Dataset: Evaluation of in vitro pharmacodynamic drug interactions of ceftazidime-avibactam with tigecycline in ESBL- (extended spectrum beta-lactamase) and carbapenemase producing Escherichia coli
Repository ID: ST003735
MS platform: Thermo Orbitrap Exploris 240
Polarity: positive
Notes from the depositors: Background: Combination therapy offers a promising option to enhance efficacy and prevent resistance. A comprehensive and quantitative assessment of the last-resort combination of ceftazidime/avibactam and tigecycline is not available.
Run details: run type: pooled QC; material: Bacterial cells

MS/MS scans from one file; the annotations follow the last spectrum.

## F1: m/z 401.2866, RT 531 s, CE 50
86.096 100 C5H12N+
70.065 59 C4H8N+
288.203 46 C12H26N5O3+
401.286 29 C18H37N6O4+ (precursor)
175.119 27 C6H15N4O2+
253.165 14 C12H21N4O2+
271.177 13
84.081 13 C5H10N+
116.071 12 C5H10NO2+
69.070 11 C5H9+
158.092 9 C6H12N3O2+
229.155 9 C11H21N2O3+
110.097 7 C7H12N+
156.113 7 C7H14N3O+
115.086 7 C5H11N2O+
112.087 6 C5H10N3+
199.180 6 C11H23N2O+
60.056 6
78.924 5
## F2: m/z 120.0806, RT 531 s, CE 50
120.081 100 C8H10N+ (precursor)
103.054 53 C8H7+ (loss of NH3)
93.070 10 C7H9+ (loss of HCN)
74.060 7
56.049 6 C3H6N+ (loss of C5H4)
91.054 6 C7H7+ (loss of CH3N)
77.038 3 C6H5+ (loss of C2H5N)
42.034 2
102.055 1
105.044 1
## F3: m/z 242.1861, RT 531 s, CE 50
84.081 100 C5H10N+
225.160 87 C12H21N2O2+ (loss of NH3)
86.096 59 C5H12N+
141.102 36 C7H13N2O+
197.165 30 C11H21N2O+ (loss of CH3NO)
112.076 28 C6H10NO+
113.107 27 C6H13N2+
242.187 23 C12H24N3O2+ (precursor)
152.143 21 C10H18N+ (loss of C2H6N2O2)
225.122 19
115.110 19
## F4: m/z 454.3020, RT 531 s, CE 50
70.065 100 C4H8N+
244.165 23 C11H22N3O3+
84.081 12 C5H10N+
183.149 10 C10H19N2O+
147.112 8 C6H15N2O2+
129.103 6 C6H13N2O+
86.096 6 C5H12N+
130.087 5 C6H12NO2+
341.217 5 C16H29N4O4+
98.060 3
226.156 2
86.060 2
101.107 2
## F5: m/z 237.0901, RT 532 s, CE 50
60.044 100 C2H6NO+
150.058 46 C5H12NO2S+ (loss of C3H5NO2)
104.053 30 C4H10NS+
120.081 27 C8H10N+
## F6: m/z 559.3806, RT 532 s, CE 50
84.081 100 C5H10N+
129.102 99 C6H13N2O+
86.096 25 C5H12N+
72.081 17 C4H10N+
228.171 13 C11H22N3O2+
74.060 8 C3H8NO+
341.254 8 C17H33N4O3+
86.060 7 C4H8NO+
270.183 6
70.065 5 C4H8N+
215.140 5
219.135 4 C10H15N6+
197.167 4
## F7: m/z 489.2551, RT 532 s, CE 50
70.065 100 C4H8N+
86.096 69 C5H12N+
72.081 48 C4H10N+
71.068 22
102.055 20 C4H8NO2+
84.044 17 C4H6NO+
84.081 14 C5H10N+
148.061 13 C5H10NO4+
120.081 11 C8H10N+
247.129 10 C10H19N2O5+
129.064 8
245.171 8
## F8: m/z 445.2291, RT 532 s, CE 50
70.065 100 C4H8N+
245.113 31 C10H17N2O5+
86.096 21 C5H12N+
333.209 9
## F9: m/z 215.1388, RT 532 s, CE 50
70.065 100 C4H8N+
72.081 5 C4H10N+
116.071 4
215.139 3 C10H19N2O3+ (precursor)
86.096 2
## F10: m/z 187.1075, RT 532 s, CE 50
70.065 100 C4H8N+
116.070 16 C5H10NO2+ (loss of C3H5NO)
72.081 16 C4H10N+
44.049 11 C2H6N+
187.109 5 C8H15N2O3+ (precursor)
60.044 4
159.112 4
55.054 3
84.081 2
## F11: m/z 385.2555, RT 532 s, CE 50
70.065 100 C4H8N+
175.119 24 C6H15N4O2+
385.256 20 C17H33N6O4+ (precursor)
86.096 17 C5H12N+
183.149 11 C10H19N2O+
60.056 7
116.071 7 C5H10NO2+
368.231 5
158.093 4 C6H12N3O2+
112.087 4
271.177 3
130.097 3
211.143 2
72.081 2
156.114 2
53.021 2
101.880 2
## F12: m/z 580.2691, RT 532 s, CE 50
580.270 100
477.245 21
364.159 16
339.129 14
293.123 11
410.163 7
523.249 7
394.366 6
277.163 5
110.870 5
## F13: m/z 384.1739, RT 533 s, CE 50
384.175 100 C15H27N3NaO7+ (precursor)
340.148 85 C13H23N3NaO6+ (loss of C2H4O)
70.065 64 C4H8N+
255.132 60
209.128 60 C11H17N2O2+
271.090 46 C9H16N2NaO6+
125.072 27
84.081 26 C5H10N+
95.010 26 C3H4NaO2+
264.050 24
83.909 24
72.960 23
## F14: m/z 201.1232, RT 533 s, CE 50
70.029 100 C3H4NO+
86.096 97 C5H12N+
74.024 39 C2H4NO2+
69.070 33 C5H9+
72.081 28 C4H10N+
96.081 22 C6H10N+
156.102 15 C8H14NO2+ (loss of CH3NO)
155.118 12 C8H15N2O+ (loss of CH2O2)
138.091 12 C8H12NO+ (loss of CH5NO2)
87.055 12 C3H7N2O+
142.087 12 C7H12NO2+ (loss of C2H5NO)
73.028 10 C3H5O2+
86.023 10 C3H4NO2+
100.039 10 C4H6NO2+
184.096 8 C9H14NO3+ (loss of NH3)
98.097 8 C6H12N+
## F15: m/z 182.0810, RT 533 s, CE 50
136.075 100 C8H10NO+ (loss of CH2O2)
123.044 84 C7H7O2+ (loss of C2H5NO)
91.054 58 C7H7+ (loss of C2H5NO3)
119.050 54 C8H7O+ (loss of CH5NO2)
95.049 37 C6H7O+ (loss of C3H5NO2)
165.055 24 C9H9O3+ (loss of NH3)
147.044 21 C9H7O2+ (loss of H2O + NH3)
## F16: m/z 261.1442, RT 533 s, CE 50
86.096 100 C5H12N+
69.070 11 C5H9+
148.060 8 C5H10NO4+
84.044 6 C4H6NO+
130.050 4 C5H8NO3+
102.055 3 C4H8NO2+
## F17: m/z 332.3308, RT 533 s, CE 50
91.054 100 C7H7+
332.331 44 C23H42N+ (precursor)
58.065 39 C3H8N+
240.268 25 C16H34N+ (loss of C7H8)
86.096 14 C5H12N+
157.133 6
## F18: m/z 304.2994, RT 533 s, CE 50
91.054 100 C7H7+
304.300 29 C21H38N+ (precursor)
58.065 27 C3H8N+
212.237 15 C14H30N+ (loss of C7H8)
55.918 2
## F19: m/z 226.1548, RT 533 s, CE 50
209.128 100 C11H17N2O2+ (loss of NH3)
125.071 69 C6H9N2O+
70.065 60 C4H8N+
84.080 30 C5H10N+
154.074 22 C7H10N2O2+•
226.155 21 C11H20N3O2+ (precursor)
181.134 14 C10H17N2O+ (loss of CH3NO)
209.105 12
209.152 10
219.923 7
166.865 6
75.909 6
136.164 6
141.962 6
## F20: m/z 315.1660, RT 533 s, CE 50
70.065 100 C4H8N+
187.107 26 C8H15N2O3+
127.087 11 C6H11N2O+
155.082 4 C7H11N2O2+
65.072 4
## F21: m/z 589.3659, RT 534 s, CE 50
86.096 100 C5H12N+
476.284 93
173.128 75 C8H17N2O2+
70.065 71 C4H8N+
589.369 48 C25H49N8O8+ (precursor)
74.060 33 C3H8NO+
241.128 22
271.178 18
87.055 17 C3H7N2O+
128.107 15 C7H14NO+
106.125 14
72.081 13 C4H10N+
201.125 13 C12H15N3+•
130.846 13
69.070 12 C5H9+
381.810 12
## F22: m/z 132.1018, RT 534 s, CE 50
44.049 100 C2H6N+ (loss of C4H8O2)
90.055 94 C3H8NO2+ (loss of C3H6)
86.096 87 C5H12N+ (loss of CH2O2)
86.060 51 C4H8NO+ (loss of C2H6O)
68.049 24 C4H6N+ (loss of C2H8O2)
43.029 13
87.055 5
69.070 5 C5H9+ (loss of CH5NO2)
41.038 4 C3H5+ (loss of C3H9NO2)
43.054 3
132.101 2 C6H14NO2+ (precursor)
114.066 2
58.065 2

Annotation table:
F1 (401.2866): [M+H]+ of C18H36N6O4: isoleucylleucylarginine, CCC(C)C(N)C(=O)NC(CC(C)C)C(=O)NC(CCCN=C(N)N)C(=O)O, or an isomer much like it.
F2 (120.0806): Composition C8H10N+; not identified further. Possibly formed in the source.
F3 (242.1861): C12H24N3O2+; most likely C12H23N3O2 as [M+H]+. No structure assigned.
Ranked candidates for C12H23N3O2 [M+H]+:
3-(4-aminobutyl)-6-(2-methylpropyl)piperazine-2,5-dione, CC(C)CC1NC(=O)C(CCCCN)NC1=O (0.34)
3-(4-aminobutyl)-6-[(2S)-butan-2-yl]piperazine-2,5-dione, CCC(C)C1NC(=O)C(CCCCN)NC1=O (in silico) (0.12)
not listed (0.54)
F4 (454.3020): C22H40N5O5+; most likely C22H39N5O5 as [M+H]+. No structure assigned. Class: Polypeptides.
Ranked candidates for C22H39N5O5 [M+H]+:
CCC(C)C(N)C(=O)N1CCCC1C(=O)N1CCCC1C(=O)NC(CCCCN)C(=O)O (in silico) (0.20)
not listed (0.80)
F5 (237.0901): C8H17N2O4S+; most likely C8H16N2O4S as [M+H]+. No structure assigned. Class: Carboxylic acids and derivatives.
Ranked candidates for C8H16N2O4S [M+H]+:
Serylmethionine, CSCCC(NC(=O)C(N)CO)C(=O)O (0.44)
not listed (0.56)
F6 (559.3806): C26H51N6O7+; most likely C26H50N6O7 as [M+H]+. No structure assigned.
F7 (489.2551): Composition C21H37N4O9+; not identified further.
F8 (445.2291): C19H33N4O8+; most likely C19H32N4O8 as [M+H]+. No structure assigned. Class: Polypeptides.
F9 (215.1388): Composition C10H19N2O3+; not identified further.
F10 (187.1075): Composition C8H15N2O3+; not identified further.
F11 (385.2555): C17H33N6O4+; most likely C17H32N6O4 as [M+H]+. No structure assigned.
Ranked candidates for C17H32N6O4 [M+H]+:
prolylisoleucylarginine, CCC(C)C(NC(=O)C1CCCN1)C(=O)NC(CCCN=C(N)N)C(=O)O (0.34)
Pro-Leu-Arg, CC(C)CC(NC(=O)C1CCCN1)C(=O)NC(CCCN=C(N)N)C(=O)O (0.05)
not listed (0.61)
F12 (580.2691): Not annotated.
F13 (384.1739): C15H27N3NaO7+; most likely C15H27N3O7 as [M+Na]+. No structure assigned.
F14 (201.1232): Composition C9H17N2O3+; not identified further. Class: Carboxylic acids and derivatives. Possibly formed in the source.
F15 (182.0810): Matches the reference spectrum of Tyrosine. Formula C9H11NO3, ion [M+H]+, structure NC(Cc1ccc(O)cc1)C(=O)O.
F16 (261.1442): [M+H]+ of Leu-Glu (C11H20N2O5); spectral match. CC(C)CC(N)C(=O)NC(CCC(=O)O)C(=O)O Ambiguous: Isoleucylglutamate (CCC(C)C(N)C(=O)NC(CCC(=O)O)C(=O)O) fits too.
F17 (332.3308): Composition C23H42N+; not identified further. Class: Benzene and substituted derivatives.
F18 (304.2994): [M]+ of C21H38N: Benzododecinium, CCCCCCCCCCCC[N+](C)(C)Cc1ccccc1, or an isomer much like it.
Ranked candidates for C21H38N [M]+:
Benzododecinium, CCCCCCCCCCCC[N+](C)(C)Cc1ccccc1 (0.97)
not listed (0.03)
F19 (226.1548): C11H20N3O2+; most likely C11H19N3O2 as [M+H]+. No structure assigned. Class: Carboxylic acids and derivatives.
Ranked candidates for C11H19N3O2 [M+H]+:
NCCCCC1NC(=O)C2CCCN2C1=O (0.30)
not listed (0.70)
F20 (315.1660): C13H23N4O5+; most likely C13H22N4O5 as [M+H]+. No structure assigned.
Ranked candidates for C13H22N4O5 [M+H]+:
CC(N)C(=O)NCC(=O)N1CCCC1C(=O)NC(C)C(=O)O (in silico) (0.21)
not listed (0.79)
F21 (589.3659): C25H49N8O8+; most likely C25H48N8O8 as [M+H]+. No structure assigned.
F22 (132.1018): Composition C6H14NO2+; not identified further. Possibly formed in the source.
